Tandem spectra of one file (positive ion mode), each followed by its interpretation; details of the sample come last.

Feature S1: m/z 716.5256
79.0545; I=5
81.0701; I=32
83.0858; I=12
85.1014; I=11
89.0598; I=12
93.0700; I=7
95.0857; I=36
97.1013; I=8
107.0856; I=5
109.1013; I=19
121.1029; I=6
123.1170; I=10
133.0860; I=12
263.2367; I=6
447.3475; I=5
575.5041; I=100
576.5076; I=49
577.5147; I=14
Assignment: Lipid: PE 34:2 (C39H74NO8P, [M+H]+). Sum composition; the individual chains are not resolved. Retention 339 s.
Annotated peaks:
- 79.0545: C6H7+
- 81.0701: C6H9+
- 83.0858: C6H11+
- 85.1014: C6H13+
- 93.0700: C7H9+
- 95.0857: C7H11+
- 97.1013: C7H13+
- 107.0856: C8H11+
- 109.1013: C8H13+
- 123.1170: C9H15+
- 263.2367: C18H31O+
- 447.3475: C28H47O4+
- 575.5041: C37H67O4+

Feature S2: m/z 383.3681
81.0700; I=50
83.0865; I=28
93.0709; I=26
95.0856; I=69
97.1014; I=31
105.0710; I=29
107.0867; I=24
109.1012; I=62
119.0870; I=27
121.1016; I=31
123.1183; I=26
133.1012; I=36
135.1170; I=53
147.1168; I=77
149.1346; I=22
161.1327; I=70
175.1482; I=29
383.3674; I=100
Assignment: Ion formula C28H47+; adduct and structure open. Likely class: Steroids and steroid derivatives. Confidence 1.00. Retention 343 s.
Chance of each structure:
- Campesterol, CC(C)C(C)CCC(C)C1CCC2C3CC=C4CC(O)CCC4(C)C3CCC12C as [M+H-H2O]+: 26%
- 6alpha-hydroxycampestanol, CC(C)C(C)CCC(C)C1CCC2C3CC(O)C4CC(O)CCC4(C)C3CCC12C as [M+H-2H2O]+: 4%
- not listed: 70%
Annotated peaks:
- 81.0700: C6H9+
- 83.0865: C6H11+
- 93.0709: C7H9+
- 95.0856: C7H11+
- 97.1014: C7H13+
- 105.0710: C8H9+
- 109.1012: C8H13+
- 121.1016: C9H13+
- 133.1012: C10H13+
- 135.1170: C10H15+
- 147.1168: C11H15+
- 161.1327: C12H17+
- 175.1482: C13H19+
- 383.3674: precursor

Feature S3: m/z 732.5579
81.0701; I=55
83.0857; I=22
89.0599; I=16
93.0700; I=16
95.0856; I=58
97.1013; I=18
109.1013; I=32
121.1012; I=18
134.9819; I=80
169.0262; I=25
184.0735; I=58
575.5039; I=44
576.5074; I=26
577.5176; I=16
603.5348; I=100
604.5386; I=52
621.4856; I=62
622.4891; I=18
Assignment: [M+H]+ of PC 32:1, C40H78NO8P (rule-based lipid annotation). Retention 346 s.
Annotated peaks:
- 81.0701: C6H9+
- 83.0857: C6H11+
- 93.0700: C7H9+
- 95.0856: C7H11+
- 97.1013: C7H13+
- 109.1013: C8H13+
- 121.1012: C9H13+
- 169.0262: C4H10O5P+
- 184.0735: C5H15NO4P+
- 575.5039: C37H67O4+
- 577.5176: C37H69O4+
- 603.5348: C39H71O4+
- 621.4856: C34H70O7P+

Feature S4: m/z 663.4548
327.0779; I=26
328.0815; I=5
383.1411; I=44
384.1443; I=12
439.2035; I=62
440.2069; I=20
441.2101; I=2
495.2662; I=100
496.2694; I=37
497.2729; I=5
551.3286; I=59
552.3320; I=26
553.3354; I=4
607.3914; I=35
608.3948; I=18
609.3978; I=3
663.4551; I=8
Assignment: Tris(2,4-di-tert-butylphenyl)phosphate, C42H63O4P, [M+H]+, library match (level 2). SMILES CC(C)(C)c1ccc(OP(=O)(Oc2ccc(C(C)(C)C)cc2C(C)(C)C)Oc2ccc(C(C)(C)C)cc2C(C)(C)C)c(C(C)(C)C)c1. Compound class: Organic acids and derivatives / Organic phosphoric acids and derivatives. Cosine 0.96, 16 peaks. Retention 349 s.
Annotated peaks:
- 327.0779: C18H16O4P+
- 383.1411: C22H24O4P+
- 439.2035: C26H32O4P+
- 495.2662: C30H40O4P+
- 551.3286: C34H48O4P+
- 607.3914: C38H56O4P+ (C4H8 lost)
- 663.4551: precursor

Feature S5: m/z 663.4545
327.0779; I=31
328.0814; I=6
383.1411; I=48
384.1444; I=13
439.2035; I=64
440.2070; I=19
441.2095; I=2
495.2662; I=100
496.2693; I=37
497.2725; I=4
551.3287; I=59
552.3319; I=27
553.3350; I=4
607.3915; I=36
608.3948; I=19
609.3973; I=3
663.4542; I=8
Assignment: [M+H]+ of Tris(2,4-di-tert-butylphenyl)phosphate (C42H63O4P); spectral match. CC(C)(C)c1ccc(OP(=O)(Oc2ccc(C(C)(C)C)cc2C(C)(C)C)Oc2ccc(C(C)(C)C)cc2C(C)(C)C)c(C(C)(C)C)c1. (Organic acids and derivatives > Organic phosphoric acids and derivatives). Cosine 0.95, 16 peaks. Retention 354 s.
Annotated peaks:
- 327.0779: C18H16O4P+
- 383.1411: C22H24O4P+
- 439.2035: C26H32O4P+
- 495.2662: C30H40O4P+
- 551.3287: C34H48O4P+
- 607.3915: C38H56O4P+ (C4H8 lost)
- 663.4542: precursor

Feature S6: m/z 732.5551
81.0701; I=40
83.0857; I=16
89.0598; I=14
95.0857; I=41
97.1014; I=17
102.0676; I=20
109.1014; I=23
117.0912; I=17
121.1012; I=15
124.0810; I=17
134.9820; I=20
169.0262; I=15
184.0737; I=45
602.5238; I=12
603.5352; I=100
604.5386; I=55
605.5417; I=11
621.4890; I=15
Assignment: Ion formula C40H79NO8P+; adduct and structure open. Likely class: Glycerophospholipids. Confidence 0.97. Retention 355 s.
Annotated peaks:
- 81.0701: C6H9+
- 83.0857: C6H11+
- 95.0857: C7H11+
- 97.1014: C7H13+
- 109.1014: C8H13+
- 117.0912: C6H13O2+
- 121.1012: C9H13+
- 169.0262: C4H10O5P+
- 184.0737: C5H15NO4P+
- 603.5352: C39H71O4+
- 621.4890: C37H68NO4P+•

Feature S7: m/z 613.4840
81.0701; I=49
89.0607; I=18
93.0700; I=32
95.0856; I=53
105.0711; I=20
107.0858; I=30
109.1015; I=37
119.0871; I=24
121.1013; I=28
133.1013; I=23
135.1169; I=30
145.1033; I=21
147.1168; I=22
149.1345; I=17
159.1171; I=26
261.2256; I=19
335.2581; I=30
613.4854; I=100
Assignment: C39H65O5+; most likely C39H64O5 as [M+H]+. No structure assigned. Likely class: Glycerolipids. Confidence 0.93. Retention 359 s.
Annotated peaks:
- 81.0701: C6H9+
- 93.0700: C7H9+
- 95.0856: C7H11+
- 107.0858: C8H11+
- 109.1015: C8H13+
- 121.1013: C9H13+
- 133.1013: C10H13+
- 135.1169: C10H15+
- 147.1168: C11H15+
- 159.1171: C12H15+
- 335.2581: C21H35O3+
- 613.4854: precursor

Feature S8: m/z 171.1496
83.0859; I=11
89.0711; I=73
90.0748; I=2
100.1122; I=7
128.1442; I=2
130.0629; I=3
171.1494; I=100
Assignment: C9H19N2O+; most likely C9H18N2O as [M+H]+. No structure assigned. Confidence 0.93. Retention 363 s.
Chance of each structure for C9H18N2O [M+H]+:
- 2-amino-N-cyclohexylpropanamide, CC(N)C(=O)NC1CCCCC1: 8%
- 2-(methylamino)-N-(1-methylcyclopentyl)acetamide, CNCC(=O)NC1(C)CCCC1: 4%
- 1-Cyclohexyl-3-ethylurea, CCNC(=O)NC1CCCCC1: 4%
- not listed: 84%
Annotated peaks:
- 83.0859: C6H11+ (C3H8N2O lost)
- 89.0711: C3H9N2O+ (C6H10 lost)
- 100.1122: C6H14N+ (C3H5NO lost)
- 171.1494: precursor

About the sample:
Source: Zea mays with Bacillus subtilis
Acquired on: Q-Exactive
Preparation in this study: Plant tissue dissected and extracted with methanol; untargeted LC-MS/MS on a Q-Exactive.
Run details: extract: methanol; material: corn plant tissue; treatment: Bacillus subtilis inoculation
Data set: Corn-Bacillus Interaction V
Repository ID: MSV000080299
